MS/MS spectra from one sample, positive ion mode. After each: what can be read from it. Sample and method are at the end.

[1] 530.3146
55.054|5.9% = C4H7+
69.070|4.8% = C5H9+
70.065|5.8% = C4H8N+
81.070|6.5% = C6H9+
85.065|6.3% = C5H9O+
93.070|14.1% = C7H9+
95.085|12.4% = C7H11+
105.070|6.5% = C8H9+
107.016|9.2% = C3H7O2S+
107.086|7.0% = C8H11+
119.086|9.7% = C9H11+
123.080|5.3% = C8H11O+
124.043|100.0% = C3H10NO2S+
131.085|5.8% = C10H11+
133.101|4.4% = C10H13+
143.085|9.4% = C11H11+
145.101|8.3% = C11H13+
147.117|5.3% = C11H15+
159.117|7.1% = C12H15+
169.101|9.5% = C13H13+
183.117|5.4% = C14H15+
199.148|4.6% = C15H19+
206.085|9.8% = C8H16NO3S+
209.131|8.8%
211.147|5.8% = C16H19+
221.133|4.9% = C17H17+
226.033|5.7% = C13H8NOS+
227.141|6.6%
279.175|5.1% = C20H23O+
317.227|5.4% = C24H29+
335.237|27.1% = C24H31O+
353.248|13.6% = C24H33O2+
458.272|15.2% = C27H40NO3S+ (H8O4 lost)
476.282|25.1% = C27H42NO4S+ (3 H2O lost)
494.293|9.2% = C27H44NO5S+ (2 H2O lost)
512.294|9.6%
Ion C27H48NO7S+, likely [M+H]+ of C27H47NO7S; structure open. Class: Steroids and steroid derivatives. Confidence 0.90. Retention 5.1 min.

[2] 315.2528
55.018|2.4% = C3H3O+
55.054|15.3% = C4H7+
57.070|8.1% = C4H9+ (piece *CCCC)
67.054|10.7% = C5H7+
69.034|2.5% = C4H5O+
69.070|40.7% = C5H9+
73.065|2.1% = C4H9O+ (piece *OCCCC)
79.054|10.7% = C6H7+
81.070|25.5% = C6H9+
83.049|7.4% = C5H7O+
93.070|25.0% = C7H9+
95.085|14.7% = C7H11+
97.065|10.5% = C6H9O+
97.101|17.1% = C7H13+
101.060|2.0% = C5H9O2+ (piece *C(=O)OCCCC)
105.070|3.3% = C8H9+
107.086|7.4% = C8H11+
111.117|8.3% = C8H15+
119.086|3.4% = C9H11+
121.101|53.8% = C9H13+
131.085|6.5% = C10H11+
139.112|53.7% = C9H15O+
145.101|2.0%
149.096|9.1% = C10H13O+
157.122|8.2% = C9H17O2+ (piece *CCCCC(=O)OCCCC)
167.107|4.6% = C10H15O2+
185.117|9.4% = C10H17O3+
199.148|2.1%
203.128|100.0% = C10H19O4+
259.190|41.0% = C14H27O4+ (piece *OC(=O)CCCCCCCCC(=O)OCCCC)
[M+H]+ of Dibutyl sebacate (C18H34O4); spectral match. CCCCOC(=O)CCCCCCCCC(=O)OCCCC. Compound class: Lipids and lipid-like molecules > Fatty Acyls. Retention 5.0 min.

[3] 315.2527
55.018|3.4% = C3H3O+
55.054|18.6% = C4H7+
57.070|7.4% = C4H9+ (piece *CCCC)
67.054|15.1% = C5H7+
69.070|44.6% = C5H9+
73.065|2.7% = C4H9O+ (piece *OCCCC)
79.054|14.5% = C6H7+
81.070|29.5% = C6H9+
83.049|6.9% = C5H7O+
91.062|2.2%
93.070|27.8% = C7H9+
95.049|2.5% = C6H7O+
95.085|19.2% = C7H11+
97.065|13.3% = C6H9O+
97.101|21.7% = C7H13+
101.060|2.5% = C5H9O2+ (piece *C(=O)OCCCC)
105.070|3.9% = C8H9+
107.085|9.2% = C8H11+
111.117|7.3% = C8H15+
119.085|2.2% = C9H11+
121.101|59.1% = C9H13+
131.086|6.9% = C10H11+
139.112|57.6% = C9H15O+
149.096|10.6% = C10H13O+
157.122|6.4% = C9H17O2+ (piece *CCCCC(=O)OCCCC)
167.107|3.3% = C10H15O2+
185.117|6.6% = C10H17O3+
203.128|100.0% = C10H19O4+
259.190|40.4% = C14H27O4+ (piece *OC(=O)CCCCCCCCC(=O)OCCCC)
259.215|3.4%
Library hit: Dibutyl sebacate; C18H34O4; [M+H]+; CCCCOC(=O)CCCCCCCCC(=O)OCCCC. Retention 5.1 min.

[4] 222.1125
58.065|54.1% = C3H8N+
59.073|11.7%
60.081|4.0% = C3H10N+
74.097|2.9% = C4H12N+
79.054|3.1% = C6H7+
91.060|5.2%
107.049|7.0% = C7H7O+
118.041|20.0% = C8H6O+•
119.049|58.1% = C8H7O+
121.939|3.3%
135.044|34.2% = C8H7O2+ (C4H9NO lost)
149.059|3.6% = C9H9O2+ (C3H7NO lost)
163.039|19.5% = C9H7O3+ (C3H9N lost)
178.123|32.9% = C11H16NO+ (CO2 lost)
222.112|100.0% = precursor
The ion is C12H16NO3+. Confidence 1.00. Retention 5.0 min.

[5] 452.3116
67.054|2.2%
83.060|13.3% = C4H7N2+
93.045|7.4% = C5H5N2+
95.060|13.9% = C5H7N2+
110.071|100.0% = C5H8N3+
111.055|2.4%
112.087|4.1% = C5H10N3+
156.077|18.6% = C6H10N3O2+
406.306|9.7% = C23H40N3O3+ (CH2O2 lost)
452.311|75.2% = precursor
Ion C24H42N3O5+, likely [M+H]+ of C24H41N3O5; structure open. Class: Carboxylic acids and derivatives. Confidence 0.93. Retention 5.0 min.
Possible structures for C24H41N3O5 [M+H]+ (probability): 0.09 O=C(O)CCCCCCCCCCCCCCCCC(=O)NC(Cc1cnc[nH]1)C(=O)O (in silico); 0.05 O=C(CCCCCCCC1OC1CCCCCCCCO)NC(Cc1cnc[nH]1)C(=O)O (in silico); 0.86 none of these

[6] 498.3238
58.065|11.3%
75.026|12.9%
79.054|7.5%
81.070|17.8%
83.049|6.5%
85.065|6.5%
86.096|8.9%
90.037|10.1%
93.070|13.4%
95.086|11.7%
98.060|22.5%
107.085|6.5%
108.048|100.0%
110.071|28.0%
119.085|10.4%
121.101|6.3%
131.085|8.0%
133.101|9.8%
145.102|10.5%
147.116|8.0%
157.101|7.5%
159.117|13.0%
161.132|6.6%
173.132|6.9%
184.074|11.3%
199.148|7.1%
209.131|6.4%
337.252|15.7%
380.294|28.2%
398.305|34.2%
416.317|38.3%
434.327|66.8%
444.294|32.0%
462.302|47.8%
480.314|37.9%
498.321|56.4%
Not annotated. Retention 5.0 min.

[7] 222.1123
52.020|2.4%
58.065|65.7% = C3H8N+
59.073|7.0%
60.081|6.4% = C3H10N+
91.065|3.6%
93.070|4.5% = C7H9+
107.049|11.1% = C7H7O+
118.041|19.1% = C8H6O+•
119.049|49.9% = C8H7O+
135.044|34.9% = C8H7O2+ (C4H9NO lost)
163.038|19.8% = C9H7O3+ (C3H9N lost)
178.122|37.1% = C11H16NO+ (CO2 lost)
211.040|3.4%
222.112|100.0% = precursor
The ion is C12H16NO3+. Confidence 1.00. Retention 5.1 min.

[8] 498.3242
67.054|7.8% = C5H7+
69.070|5.8% = C5H9+
79.054|5.8% = C6H7+
81.070|12.2% = C6H9+
86.096|12.4% = C5H12N+
90.037|8.6% = C3H8NS+
91.054|7.4% = C7H7+
93.070|10.6% = C7H9+
95.085|6.9% = C7H11+
98.060|30.9% = C5H8NO+
105.070|8.2% = C8H9+
107.086|9.7% = C8H11+
108.048|100.0% = C3H10NOS+
110.071|19.7%
119.085|6.9% = C9H11+
126.022|8.6% = C2H8NO3S+
131.085|7.8% = C10H11+
133.101|9.2% = C10H13+
143.086|6.8% = C11H11+
145.101|9.0% = C11H13+
147.117|8.9% = C11H15+
159.117|11.5% = C12H15+
184.074|16.5% = C9H12O4+•
185.076|7.8%
211.148|8.2% = C16H19+
319.240|7.8%
337.255|17.4% = C21H37OS+
355.261|13.1%
380.294|35.7% = C26H38NO+
398.305|34.4% = C26H40NO2+
416.313|21.2%
434.326|47.2% = C26H44NO4+ (CH4OS lost)
444.292|35.7% = C27H42NO2S+ (3 H2O lost)
462.305|47.4% = C27H44NO3S+ (2 H2O lost)
480.316|22.7%
498.323|32.2% = precursor
Ion C27H48NO5S+, likely [M+H]+ of C27H47NO5S; structure open. Class: Steroids and steroid derivatives. Confidence 0.94. Retention 5.0 min.
Possible structures for C27H47NO5S [M+H]+ (probability): 0.19 CC(CCC(=O)NCCS(C)=O)C1CCC2C3C(O)CC4CC(O)CCC4(C)C3CC(O)C12C; 0.11 CC(CCC(=O)NCCS(C)=O)C1CCC2C3C(O)C(O)C4CC(O)CCC4(C)C3CCC12C (in silico); 0.70 none of these

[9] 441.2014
72.081|3.4%
84.081|4.7%
89.038|3.9%
117.033|21.9% = C8H5O+
145.028|56.3% = C9H5O2+
149.059|8.4% = C9H9O2+
177.055|100.0% = C10H9O3+
248.128|3.5% = C14H18NO3+
265.154|26.9% = C14H21N2O3+
291.135|2.1%
441.199|3.3% = precursor
[M+H]+ of C24H28N2O6. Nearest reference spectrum Diferuloyl putrescine, COc1cc(C=CC(=O)NCCCCNC(=O)C=Cc2ccc(O)c(OC)c2)ccc1O; the fit is partial, so an isomer is as likely. (Benzenoids > Phenols). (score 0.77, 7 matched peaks). Retention 5.1 min.

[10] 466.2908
55.018|2.7% = C3H3O+
55.054|8.3% = C4H7+
55.057|2.0%
56.050|2.1% = C3H6N+
67.054|7.2% = C5H7+
69.034|2.2% = C4H5O+
69.070|4.3% = C5H9+
71.085|3.6% = C5H11+
79.054|5.9% = C6H7+
81.033|6.8% = C5H5O+
81.070|7.6% = C6H9+
83.049|4.0% = C5H7O+
83.060|5.7% = C4H7N2+
83.085|5.6% = C6H11+
85.959|1.8%
91.062|3.6%
93.070|5.4% = C7H9+
95.049|2.6% = C6H7O+
95.060|7.5% = C5H7N2+
95.085|5.5% = C7H11+
97.101|4.0% = C7H13+
103.894|2.4%
107.085|5.1% = C8H11+
110.071|51.8% = C5H8N3+
119.085|5.2% = C9H11+
121.065|2.3% = C8H9O+
133.102|2.4% = C10H13+
156.077|12.6% = C6H10N3O2+
239.921|2.5%
299.139|4.4%
402.274|2.7% = C23H36N3O3+ (CH2O2 + H2O lost)
420.284|15.6% = C23H38N3O4+ (CH2O2 lost)
466.291|100.0% = precursor
Ion C24H40N3O6+, likely [M+H]+ of C24H39N3O6; structure open. Confidence 0.72. Retention 4.9 min.

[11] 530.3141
55.055|14.5% = C4H7+
79.054|6.2% = C6H7+
81.070|8.8% = C6H9+
91.054|8.0% = C7H7+
93.070|8.4% = C7H9+
95.085|18.7% = C7H11+
105.070|10.8% = C8H9+
107.086|10.2% = C8H11+
118.887|5.9%
119.086|8.1% = C9H11+
124.043|100.0% = C3H10NO2S+
131.086|8.3% = C10H11+
133.101|7.3% = C10H13+
143.086|7.8% = C11H11+
145.101|7.7% = C11H13+
157.101|8.8% = C12H13+
169.101|6.6% = C13H13+
179.012|6.2%
183.116|8.6% = C14H15+
199.148|10.4% = C15H19+
206.084|18.6% = C8H16NO3S+
207.939|8.3%
209.133|7.6% = C16H17+
211.147|9.4% = C16H19+
225.164|8.2% = C17H21+
253.194|10.5% = C19H25+
293.735|7.1%
317.227|8.1% = C24H29+
335.235|41.6%
353.246|16.4% = C24H33O2+
458.271|16.5% = C27H40NO3S+ (H8O4 lost)
476.281|18.6% = C27H42NO4S+ (3 H2O lost)
494.292|11.1% = C27H44NO5S+ (2 H2O lost)
511.263|6.3%
512.301|17.3%
Ion C27H48NO7S+, likely [M+H]+ of C27H47NO7S; structure open. Class: Steroids and steroid derivatives. Confidence 0.92. Retention 5.0 min.

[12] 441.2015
89.038|6.0%
117.033|17.4% = C8H5O+
145.028|49.7% = C9H5O2+
149.060|6.8% = C9H9O2+
177.055|100.0% = C10H9O3+
248.127|2.7% = C14H18NO3+
265.154|29.7% = C14H21N2O3+
291.134|3.2% = C15H19N2O4+
441.200|3.5% = precursor
C24H28N2O6, [M+H]+: Diferuloyl putrescine or an isomer (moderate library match). COc1cc(C=CC(=O)NCCCCNC(=O)C=Cc2ccc(O)c(OC)c2)ccc1O. (Benzenoids / Phenols). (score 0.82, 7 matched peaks). Retention 4.9 min.

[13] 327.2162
55.018|13.7% = C3H3O+
55.054|31.1% = C4H7+
57.034|15.3% = C3H5O+
67.054|44.1% = C5H7+
69.070|24.1% = C5H9+
79.054|32.4% = C6H7+
81.070|62.3% = C6H9+
82.065|30.7%
83.049|12.3% = C5H7O+
83.086|13.4% = C6H11+
85.065|14.2% = C5H9O+
91.061|17.3%
93.070|35.9% = C7H9+
95.049|15.4% = C6H7O+
95.085|37.9% = C7H11+
97.065|11.9% = C6H9O+
97.101|18.2% = C7H13+
105.070|14.5% = C8H9+
107.049|15.4% = C7H7O+
107.086|23.2% = C8H11+
109.065|17.0% = C7H9O+
109.101|12.7% = C8H13+
111.080|12.9% = C7H11O+
117.069|11.5% = C9H9+
119.086|19.7% = C9H11+
121.065|11.0% = C8H9O+
123.081|42.9% = C8H11O+
131.086|18.4% = C10H11+
145.102|10.5% = C11H13+
149.096|25.3% = C10H13O+
159.117|13.4% = C12H15+
165.091|11.8% = C10H13O2+
273.184|23.7% = C18H25O2+ (3 H2O lost)
291.195|100.0% = C18H27O3+ (2 H2O lost)
308.259|22.4%
309.262|22.3%
The ion is C18H31O5+. Confidence 1.00. Retention 5.0 min.

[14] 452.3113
55.054|2.9%
67.054|3.5%
69.070|3.7%
79.054|2.1%
81.070|4.5% = C6H9+
83.060|12.7% = C4H7N2+
93.045|6.7% = C5H5N2+
93.070|3.3%
95.060|12.8% = C5H7N2+
95.085|2.9%
110.071|100.0% = C5H8N3+
111.055|4.3% = C5H7N2O+
112.087|5.0% = C5H10N3+
156.077|22.3% = C6H10N3O2+
406.306|12.7% = C23H40N3O3+ (CH2O2 lost)
452.311|94.1% = precursor
Ion C24H42N3O5+, likely [M+H]+ of C24H41N3O5; structure open. Class: Carboxylic acids and derivatives. Confidence 0.93. Retention 5.0 min.
Possible structures for C24H41N3O5 [M+H]+ (probability): 0.09 O=C(O)CCCCCCCCCCCCCCCCC(=O)NC(Cc1cnc[nH]1)C(=O)O (in silico); 0.05 O=C(CCCCCCCC1OC1CCCCCCCCO)NC(Cc1cnc[nH]1)C(=O)O (in silico); 0.86 none of these

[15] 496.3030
60.081|7.5% = C3H10N+
81.070|2.1%
86.096|37.6% = C5H12N+
95.085|2.4%
104.107|20.0% = C5H14NO+
110.071|2.2%
125.000|23.3% = C2H6O4P+
159.118|2.2%
184.073|100.0% = C5H15NO4P+
432.312|3.1%
478.293|9.3% = C23H45NO7P+ (H2O lost)
496.302|6.2% = precursor
[M+H]+ of PC 15:0, C23H46NO8P. Confidence 0.95. Retention 5.0 min.

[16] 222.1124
58.065|57.7% = C3H8N+
59.073|8.5%
69.971|3.0%
91.060|5.3%
91.065|7.5%
93.881|3.2%
107.049|10.5% = C7H7O+
118.041|16.6% = C8H6O+•
119.049|54.3% = C8H7O+
135.044|40.3% = C8H7O2+ (C4H9NO lost)
149.060|4.5% = C9H9O2+ (C3H7NO lost)
149.910|3.0%
163.039|18.6% = C9H7O3+ (C3H9N lost)
178.122|36.0% = C11H16NO+ (CO2 lost)
222.112|100.0% = precursor
The ion is C12H16NO3+. Confidence 1.00. Retention 5.0 min.

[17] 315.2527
55.054|16.7% = C4H7+
57.034|2.7% = C3H5O+
57.070|6.4% = C4H9+ (piece *CCCC)
67.054|11.7% = C5H7+
69.070|40.9% = C5H9+
71.049|2.2% = C4H7O+
79.054|14.9% = C6H7+
81.070|29.4% = C6H9+
83.049|8.2% = C5H7O+
91.054|3.3% = C7H7+
93.070|27.3% = C7H9+
95.085|16.9% = C7H11+
97.065|14.0% = C6H9O+
97.101|20.6% = C7H13+
107.085|10.7% = C8H11+
111.117|10.5% = C8H15+
121.101|53.1% = C9H13+
131.086|7.7% = C10H11+
139.112|62.3% = C9H15O+
149.096|8.9% = C10H13O+
157.122|9.5% = C9H17O2+ (piece *CCCCC(=O)OCCCC)
167.107|4.7% = C10H15O2+
185.117|8.4% = C10H17O3+
203.128|100.0% = C10H19O4+
259.190|42.0% = C14H27O4+ (piece *OC(=O)CCCCCCCCC(=O)OCCCC)
Neutral formula C18H34O4 ([M+H]+); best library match Dibutyl sebacate, SMILES CCCCOC(=O)CCCCCCCCC(=O)OCCCC. No standard was run, so an isomer is possible. Retention 5.0 min.

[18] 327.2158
55.018|14.0% = C3H3O+
55.054|26.4% = C4H7+
57.034|21.4% = C3H5O+
57.070|10.6% = C4H9+
67.054|40.0% = C5H7+
69.070|33.2% = C5H9+
79.054|24.8% = C6H7+
81.070|56.2% = C6H9+
82.065|28.5%
83.085|20.4% = C6H11+
93.070|28.6% = C7H9+
94.065|10.0%
95.049|20.1% = C6H7O+
95.085|42.4% = C7H11+
97.064|11.4% = C6H9O+
97.101|16.9% = C7H13+
105.070|20.3% = C8H9+
107.086|28.3% = C8H11+
109.065|17.0% = C7H9O+
109.101|14.9% = C8H13+
119.086|18.8% = C9H11+
121.101|10.9% = C9H13+
123.080|27.0% = C8H11O+
123.117|10.7% = C9H15+
125.096|12.1% = C8H13O+
131.085|15.0% = C10H11+
145.100|12.3% = C11H13+
147.080|9.9% = C10H11O+
149.096|21.6% = C10H13O+
159.117|12.5% = C12H15+
182.118|9.9%
273.183|13.6%
291.195|100.0% = C18H27O3+ (2 H2O lost)
308.260|10.5%
309.087|12.0%
309.262|13.9%
The ion is C18H31O5+. Confidence 1.00. Retention 5.1 min.

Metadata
Organism or sample type: Mus musculus
Acquired on: Q Exactive
Extract: 70% methanol
Material: feces
Genotype: Baat knockout
Dataset: BAAT knockout mouse metabolome
